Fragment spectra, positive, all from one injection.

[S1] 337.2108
  [128.0707,2%]
  [179.1181,3%]
  [182.1541,3%]
  [192.1384,60%] "C12H18NO+ (loss of C6H11NO3)"
  [209.1651,6%] "C12H21N2O+ (loss of C6H8O3)"
  [210.1490,97%] "C12H20NO2+ (loss of C6H9NO2)"
  [227.1756,5%] "C12H23N2O2+ (loss of C6H6O2)"
  [293.2224,4%]
  [301.1911,2%]
  [319.2017,100%] "C18H27N2O3+ (loss of H2O)"
Interpretation: The ion is C18H29N2O4+. Estimated probability 0.98. Elutes at 2011 s.

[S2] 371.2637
  [114.0915,6%] "C6H12NO+"
  [224.1284,3%]
  [227.1758,3%]
  [240.1235,43%] "C12H18NO4+ (loss of C6H17N3)"
  [242.1391,42%] "C12H20NO4+ (loss of C6H15N3)"
  [244.2023,11%] "C12H26N3O2+ (loss of C6H9NO2)"
  [336.2286,8%] "C18H30N3O3+ (loss of H2O + NH3)"
  [337.2126,28%]
  [353.2076,8%]
  [353.2554,6%] "C18H33N4O3+ (loss of H2O)"
  [354.2391,100%] "C18H32N3O4+ (loss of NH3)"
Interpretation: Ion C18H35N4O4+, likely [M+H]+ of C18H34N4O4; structure open. Estimated probability 0.93. Elutes at 1999 s.
Ranked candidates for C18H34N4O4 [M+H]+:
- N'-[6-[(6-amino-6-oxohexanoyl)amino]hexyl]hexanediamide, NC(=O)CCCCC(=O)NCCCCCCNC(=O)CCCCC(N)=O: 0.39
- none of these: 0.61

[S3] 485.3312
  [209.1653,8%] "C12H21N2O+"
  [210.1492,23%] "C12H20NO2+"
  [227.1759,8%] "C12H23N2O2+"
  [228.1598,3%]
  [244.2024,5%] "C12H26N3O2+"
  [322.2494,2%]
  [336.2287,24%] "C18H30N3O3+ (loss of C6H15NO3)"
  [337.2126,46%] "C18H29N2O4+ (loss of C6H16N2O2)"
  [338.2161,2%]
  [340.2599,4%] "C18H34N3O3+ (loss of C6H11NO3)"
  [353.2554,4%]
  [354.2393,39%] "C18H32N3O4+ (loss of C6H13NO2)"
  [355.2252,3%]
  [355.2414,3%]
  [440.3366,2%]
  [449.3128,100%] "C24H41N4O4+ (loss of 2 H2O)"
  [450.3185,3%]
  [451.3283,9%]
  [467.3232,49%] "C24H43N4O5+ (loss of H2O)"
  [468.3271,18%]
Interpretation: Ion C24H45N4O6+, likely [M+H]+ of C24H44N4O6; structure open. Estimated probability 0.98. Elutes at 2022 s.

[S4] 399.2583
  [210.1494,10%] "C12H20NO2+ (loss of C7H15N3O3)"
  [227.1760,6%] "C12H23N2O2+ (loss of C7H12N2O3)"
  [228.1600,2%]
  [244.2026,7%] "C12H26N3O2+ (loss of C7H9NO3)"
  [255.1709,4%]
  [272.1975,13%] "C13H26N3O3+ (loss of C6H9NO2)"
  [272.2339,4%] "C14H30N3O2+ (loss of C5H5NO3)"
  [336.2290,7%] "C18H30N3O3+ (loss of CH5NO2)"
  [337.2129,81%] "C18H29N2O4+ (loss of CH6N2O)"
  [354.2395,80%] "C18H32N3O4+ (loss of CH3NO)"
  [371.2663,4%] "C18H35N4O4+ (loss of CO)"
  [381.2508,10%] "C19H33N4O4+ (loss of H2O)"
  [381.2871,7%]
  [382.2346,100%] "C19H32N3O5+ (loss of NH3)"
  [382.2706,25%]
  [383.2379,3%]
  [399.2610,27%] "C19H35N4O5+ precursor"
Interpretation: Ion C19H35N4O5+, likely [M+H]+ of C19H34N4O5; structure open. Likely class: Carboxylic acids and derivatives. Estimated probability 0.91. Elutes at 1987 s.

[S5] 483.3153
  [208.1335,2%]
  [210.1493,3%]
  [225.1601,7%] "C12H21N2O2+"
  [227.1758,3%]
  [242.1392,11%] "C12H20NO4+"
  [259.1656,4%]
  [336.2289,9%] "C18H30N3O3+ (loss of C6H13NO3)"
  [337.2127,34%] "C18H29N2O4+ (loss of C6H14N2O2)"
  [339.2284,19%] "C18H31N2O4+ (loss of C6H12N2O2)"
  [354.2392,100%] "C18H32N3O4+ (loss of C6H11NO2)"
  [355.2235,3%]
  [356.2546,3%]
  [448.2813,6%] "C24H38N3O5+ (loss of H2O + NH3)"
  [465.3079,11%] "C24H41N4O5+ (loss of H2O)"
  [466.2917,12%] "C24H40N3O6+ (loss of NH3)"
Interpretation: Ion C24H43N4O6+, likely [M+H]+ of C24H42N4O6; structure open. Likely class: Carboxylic acids and derivatives. Estimated probability 0.92. Elutes at 2061 s.

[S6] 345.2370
  [114.0915,16%] "C6H12NO+"
  [195.1495,7%] "C11H19N2O+ (loss of C6H14O4)"
  [196.1335,21%] "C11H18NO2+ (loss of C6H15NO3)"
  [214.1440,74%] "C11H20NO3+ (loss of C6H13NO2)"
  [224.1285,6%]
  [242.1390,43%] "C12H20NO4+ (loss of C5H13NO)"
  [309.2177,16%] "C17H29N2O3+ (loss of 2 H2O)"
  [327.1915,10%]
  [327.2281,100%] "C17H31N2O4+ (loss of H2O)"
  [345.2388,51%] "C17H33N2O5+ precursor"
Interpretation: Ion C17H33N2O5+, likely [M+H]+ of C17H32N2O5; structure open. Estimated probability 0.92. Elutes at 1981 s.

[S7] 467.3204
  [206.1180,2%]
  [209.1654,6%] "C12H21N2O+"
  [210.1494,24%] "C12H20NO2+"
  [224.1287,10%] "C12H18NO3+"
  [225.1601,3%]
  [226.1444,4%]
  [227.1759,9%] "C12H23N2O2+"
  [228.1599,4%]
  [244.2025,17%] "C12H26N3O2+"
  [256.2026,4%] "C13H26N3O2+"
  [322.2497,5%] "C18H32N3O2+ (loss of C6H11NO3)"
  [323.2337,11%] "C18H31N2O3+ (loss of C6H12N2O2)"
  [336.2289,31%] "C18H30N3O3+ (loss of C6H13NO2)"
  [337.2128,92%] "C18H29N2O4+ (loss of C6H14N2O)"
  [340.2600,12%] "C18H34N3O3+ (loss of C6H9NO2)"
  [354.2394,100%] "C18H32N3O4+ (loss of C6H11NO)"
  [355.2234,8%] "C18H31N2O5+ (loss of C6H12N2)"
  [370.2349,3%]
  [432.2865,4%] "C24H38N3O4+ (loss of H2O + NH3)"
  [449.3130,77%] "C24H41N4O4+ (loss of H2O)"
  [450.2973,49%] "C24H40N3O5+ (loss of NH3)"
  [467.3236,73%] "C24H43N4O5+ precursor"
Interpretation: The ion is C24H43N4O5+. Estimated probability 0.99. Elutes at 2063 s.

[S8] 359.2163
  [100.0758,2%]
  [114.0915,37%] "C6H12NO+"
  [192.1021,4%]
  [206.1178,3%]
  [210.1128,5%] "C11H16NO3+ (loss of C6H15NO3)"
  [224.1285,17%] "C12H18NO3+ (loss of C5H13NO3)"
  [228.1233,32%] "C11H18NO4+ (loss of C6H13NO2)"
  [242.1389,100%] "C12H20NO4+ (loss of C5H11NO2)"
  [341.2076,24%] "C17H29N2O5+ (loss of H2O)"
  [359.2182,23%] "C17H31N2O6+ precursor"
Interpretation: Ion C17H31N2O6+, likely [M+H]+ of C17H30N2O6; structure open. Estimated probability 0.96. Elutes at 2015 s.

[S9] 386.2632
  [142.0866,2%]
  [210.1495,7%] "C12H20NO2+ (loss of C7H16N2O3)"
  [227.1761,10%] "C12H23N2O2+ (loss of C7H13NO3)"
  [228.1600,4%] "C12H22NO3+ (loss of C7H14N2O2)"
  [241.1918,5%] "C13H25N2O2+ (loss of C6H11NO3)"
  [245.1866,17%] "C12H25N2O3+ (loss of C7H11NO2)"
  [258.2183,3%]
  [269.1866,3%]
  [337.2130,42%] "C18H29N2O4+ (loss of CH7NO)"
  [350.0670,24%]
  [350.2445,3%]
  [355.2238,24%] "C18H31N2O5+ (loss of CH5N)"
  [368.0774,67%]
  [368.2550,100%] "C19H34N3O4+ (loss of H2O)"
  [369.0809,6%]
  [369.2584,4%]
  [386.2657,41%] "C19H36N3O5+ precursor"
Interpretation: Ion C19H36N3O5+, likely [M+H]+ of C19H35N3O5; structure open. Likely class: Fatty Acyls. Estimated probability 0.95. Elutes at 2073 s.

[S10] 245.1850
  [100.0757,5%] "C5H10NO+ (loss of C7H15NO2)"
  [100.1121,15%] "C6H14N+ (loss of C6H11NO3)"
  [117.1387,6%] "C6H17N2+ (loss of C6H8O3)"
  [209.1649,100%] "C12H21N2O+ (loss of 2 H2O)"
  [210.1489,7%] "C12H20NO2+ (loss of H2O + NH3)"
  [210.1683,4%]
  [227.1469,3%]
  [227.1755,58%] "C12H23N2O2+ (loss of H2O)"
  [228.1231,12%]
  [228.1594,5%] "C12H22NO3+ (loss of NH3)"
  [228.1789,3%]
  [245.1859,5%] "C12H25N2O3+ precursor"
Interpretation: Ion C12H25N2O3+, likely [M+H]+ of C12H24N2O3; structure open. Estimated probability 0.96. Elutes at 1957 s.
Ranked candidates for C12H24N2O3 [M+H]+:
- 6-(6-aminohexylamino)-6-oxohexanoic acid, NCCCCCCNC(=O)CCCCC(=O)O (in silico): 0.14
- none of these: 0.86

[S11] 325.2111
  [180.1387,6%] "C11H18NO+ (loss of C6H11NO3)"
  [252.0377,3%]
  [296.0278,4%]
  [307.2020,100%] "C17H27N2O3+ (loss of H2O)"
  [308.1609,7%]
  [325.2124,21%] "C17H29N2O4+ precursor"
Interpretation: Formula only (level 4): C17H28N2O4, [M+H]+. Elutes at 2084 s.

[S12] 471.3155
  [209.1656,4%] "C12H21N2O+"
  [210.1495,23%] "C12H20NO2+"
  [227.1761,9%] "C12H23N2O2+"
  [228.1601,5%] "C12H22NO3+"
  [244.2027,24%] "C12H26N3O2+"
  [245.2063,4%]
  [326.2449,3%]
  [336.2292,12%] "C18H30N3O3+ (loss of C5H13NO3)"
  [337.2131,100%] "C18H29N2O4+ (loss of C5H14N2O2)"
  [338.2166,19%]
  [344.2553,21%] "C17H34N3O4+ (loss of C6H9NO2)"
  [345.2588,5%]
  [354.2398,57%] "C18H32N3O4+ (loss of C5H11NO2)"
  [355.2242,54%] "C18H31N2O5+ (loss of C5H12N2O)"
  [356.2271,15%]
  [436.2820,10%] "C23H38N3O5+ (loss of H2O + NH3)"
  [437.2852,4%]
  [453.3087,42%] "C23H41N4O5+ (loss of H2O)"
  [454.2915,40%] "C23H40N3O6+ (loss of NH3)"
  [455.2957,21%]
Interpretation: Ion C23H43N4O6+, likely [M+H]+ of C23H42N4O6; structure open. Likely class: Carboxylic acids and derivatives. Estimated probability 0.96. Elutes at 2089 s.

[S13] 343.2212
  [100.0758,18%] "C5H10NO+"
  [192.1021,2%]
  [208.1335,2%]
  [209.1651,4%] "C12H21N2O+ (loss of C5H10O4)"
  [210.1128,6%] "C11H16NO3+ (loss of C6H15NO2)"
  [214.1440,5%] "C11H20NO3+ (loss of C6H11NO2)"
  [226.1441,61%] "C12H20NO3+ (loss of C5H11NO2)"
  [228.1232,100%] "C11H18NO4+ (loss of C6H13NO)"
  [298.1764,75%] "C16H26O5+•"
  [325.2123,89%] "C17H29N2O4+ (loss of H2O)"
Interpretation: Ion C17H31N2O5+, likely [M+H]+ of C17H30N2O5; structure open. Estimated probability 0.95. Elutes at 1988 s.

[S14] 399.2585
  [210.1493,6%] "C12H20NO2+ (loss of C7H15N3O3)"
  [227.1759,4%]
  [255.1708,4%]
  [272.1973,11%] "C13H26N3O3+ (loss of C6H9NO2)"
  [336.2288,6%] "C18H30N3O3+ (loss of CH5NO2)"
  [337.2126,63%] "C18H29N2O4+ (loss of CH6N2O)"
  [354.2393,67%] "C18H32N3O4+ (loss of CH3NO)"
  [371.2662,4%] "C18H35N4O4+ (loss of CO)"
  [381.2505,10%] "C19H33N4O4+ (loss of H2O)"
  [382.2342,100%] "C19H32N3O5+ (loss of NH3)"
  [382.2710,3%]
  [399.2607,21%] "C19H35N4O5+ precursor"
Interpretation: Ion C19H35N4O5+, likely [M+H]+ of C19H34N4O5; structure open. Likely class: Carboxylic acids and derivatives. Estimated probability 0.91. Elutes at 2020 s.

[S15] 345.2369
  [114.0915,4%] "C6H12NO+"
  [196.1335,11%] "C11H18NO2+ (loss of C6H15NO3)"
  [214.1441,17%] "C11H20NO3+ (loss of C6H13NO2)"
  [242.1391,14%] "C12H20NO4+ (loss of C5H13NO)"
  [327.1897,2%]
  [327.2281,100%] "C17H31N2O4+ (loss of H2O)"
  [345.2388,21%] "C17H33N2O5+ precursor"
Interpretation: Ion C17H33N2O5+, likely [M+H]+ of C17H32N2O5; structure open. Estimated probability 0.92. Elutes at 2133 s.

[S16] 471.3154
  [209.1654,4%]
  [210.1493,16%] "C12H20NO2+"
  [227.1759,8%] "C12H23N2O2+"
  [228.1599,4%] "C12H22NO3+"
  [241.1552,3%]
  [244.2025,22%] "C12H26N3O2+"
  [323.1971,6%] "C17H27N2O4+ (loss of C6H16N2O2)"
  [326.2447,3%]
  [336.2288,11%] "C18H30N3O3+ (loss of C5H13NO3)"
  [337.2127,100%] "C18H29N2O4+ (loss of C5H14N2O2)"
  [341.2077,2%]
  [344.2549,20%] "C17H34N3O4+ (loss of C6H9NO2)"
  [354.2394,62%] "C18H32N3O4+ (loss of C5H11NO2)"
  [355.2233,55%] "C18H31N2O5+ (loss of C5H12N2O)"
  [435.2971,3%]
  [436.2815,14%] "C23H38N3O5+ (loss of H2O + NH3)"
  [453.3082,76%] "C23H41N4O5+ (loss of H2O)"
  [453.3450,4%]
  [454.2920,50%] "C23H40N3O6+ (loss of NH3)"
  [471.3187,37%] "C23H43N4O6+ precursor"
Interpretation: Ion C23H43N4O6+, likely [M+H]+ of C23H42N4O6; structure open. Likely class: Carboxylic acids and derivatives. Estimated probability 0.97. Elutes at 2116 s.

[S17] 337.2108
  [128.0709,2%]
  [182.1543,4%] "C11H20NO+ (loss of C7H9NO3)"
  [192.1386,2%]
  [209.1654,3%]
  [210.1492,100%] "C12H20NO2+ (loss of C6H9NO2)"
  [227.1759,16%] "C12H23N2O2+ (loss of C6H6O2)"
  [293.2228,15%] "C17H29N2O2+ (loss of CO2)"
  [319.2022,7%] "C18H27N2O3+ (loss of H2O)"
Interpretation: Ion C18H29N2O4+, likely [M+H]+ of C18H28N2O4; structure open. Estimated probability 0.78. Elutes at 2042 s.
Ranked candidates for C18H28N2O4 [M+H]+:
- O=C1CCCCC(=O)N1CCCCCCN1C(=O)CCCCC1=O (in silico): 0.11
- none of these: 0.89

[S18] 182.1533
  [70.0651,1%]
  [81.0700,1%]
  [83.0855,4%] "C6H11+ (loss of C5H9NO)"
  [84.0808,1%] "C5H10N+ (loss of C6H10O)"
  [98.0964,6%] "C6H12N+ (loss of C5H8O)"
  [100.0393,4%]
  [100.0757,13%] "C5H10NO+ (loss of C6H10)"
  [100.1120,17%] "C6H14N+ (loss of C5H6O)"
  [106.0368,1%]
  [112.0757,8%] "C6H10NO+ (loss of C5H10)"
  [126.0914,19%] "C7H12NO+ (loss of C4H8)"
  [153.1274,2%] "C10H17O+ (loss of CH3N)"
  [154.1227,1%]
  [164.1068,1%]
  [182.1539,100%] "C11H20NO+ precursor"
Interpretation: Ion C11H20NO+, likely [M+H]+ of C11H19NO; structure open. Estimated probability 0.91. Elutes at 1951 s.

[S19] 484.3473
  [210.1494,5%] "C12H20NO2+"
  [227.1760,3%]
  [241.1553,10%] "C12H21N2O3+"
  [244.2026,14%] "C12H26N3O2+"
  [245.2060,2%]
  [336.2289,8%] "C18H30N3O3+ (loss of C6H16N2O2)"
  [337.2130,28%] "C18H29N2O4+ (loss of C6H17N3O)"
  [338.2163,4%]
  [340.2602,4%]
  [354.2397,32%] "C18H32N3O4+ (loss of C6H14N2O)"
  [355.2425,6%]
  [357.2869,18%] "C18H37N4O3+ (loss of C6H9NO2)"
  [358.2902,3%]
  [449.3134,14%] "C24H41N4O4+ (loss of H2O + NH3)"
  [450.3171,3%]
  [466.3401,25%] "C24H44N5O4+ (loss of H2O)"
  [467.3236,100%] "C24H43N4O5+ (loss of NH3)"
  [468.3272,30%]
Interpretation: Ion C24H46N5O5+, likely [M+H]+ of C24H45N5O5; structure open. Estimated probability 0.99. Elutes at 2003 s.

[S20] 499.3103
  [210.1492,2%]
  [227.1759,2%]
  [244.2024,12%] "C12H26N3O2+"
  [256.2025,3%]
  [336.2287,7%] "C18H30N3O3+ (loss of C6H13NO4)"
  [337.2127,23%] "C18H29N2O4+ (loss of C6H14N2O3)"
  [354.2393,50%] "C18H32N3O4+ (loss of C6H11NO3)"
  [355.2234,9%] "C18H31N2O5+ (loss of C6H12N2O2)"
  [371.2660,27%] "C18H35N4O4+ (loss of C6H8O3)"
  [372.2501,24%] "C18H34N3O5+ (loss of C6H9NO2)"
  [383.2660,2%]
  [463.2922,2%]
  [464.2763,30%] "C24H38N3O6+ (loss of H2O + NH3)"
  [481.3027,100%] "C24H41N4O6+ (loss of H2O)"
  [482.2866,72%] "C24H40N3O7+ (loss of NH3)"
  [499.3134,9%] "C24H43N4O7+ precursor"
Interpretation: Ion C24H43N4O7+, likely [M+H]+ of C24H42N4O7; structure open. Estimated probability 0.97. Elutes at 2021 s.

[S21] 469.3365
  [209.1654,7%] "C12H21N2O+"
  [226.1444,11%] "C12H20NO3+"
  [227.1760,3%]
  [243.1709,11%] "C12H23N2O3+"
  [302.2445,3%]
  [335.1973,2%]
  [353.2079,10%] "C18H29N2O5+ (loss of C6H16N2)"
  [354.2397,2%]
  [433.3186,3%]
  [451.3289,100%] "C24H43N4O4+ (loss of H2O)"
  [452.3328,11%]
  [469.3394,86%] "C24H45N4O5+ precursor"
Interpretation: Ion C24H45N4O5+, likely [M+H]+ of C24H44N4O5; structure open. Estimated probability 0.98. Elutes at 2125 s.
Ranked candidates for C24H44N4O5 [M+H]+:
- O=C1CCCCC(=O)NCCCCCCNC(=O)CC(O)CCC(=O)NCCCCCCN1 (in silico): 0.11
- none of these: 0.89

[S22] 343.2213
  [100.0757,5%] "C5H10NO+"
  [114.0915,7%] "C6H12NO+"
  [224.1285,2%]
  [226.1441,19%] "C12H20NO3+ (loss of C5H11NO2)"
  [228.1232,34%] "C11H18NO4+ (loss of C6H13NO)"
  [242.1389,100%] "C12H20NO4+ (loss of C5H11NO)"
  [298.1763,4%]
  [325.2123,35%] "C17H29N2O4+ (loss of H2O)"
Interpretation: Ion C17H31N2O5+, likely [M+H]+ of C17H30N2O5; structure open. Estimated probability 0.95. Elutes at 2020 s.

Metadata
Source given for the study: environmental samples
Instrument: LTQ Orbitrap Velos Pro
Preparation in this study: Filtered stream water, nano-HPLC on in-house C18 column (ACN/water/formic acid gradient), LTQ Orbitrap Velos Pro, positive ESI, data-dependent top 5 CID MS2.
Time: day 0
Treatment: DBNPA biocide
Setting: Alex Branch stream
Material: stream water
Health: hydraulic fracturing impacted
Microcosm type: abiotic
Data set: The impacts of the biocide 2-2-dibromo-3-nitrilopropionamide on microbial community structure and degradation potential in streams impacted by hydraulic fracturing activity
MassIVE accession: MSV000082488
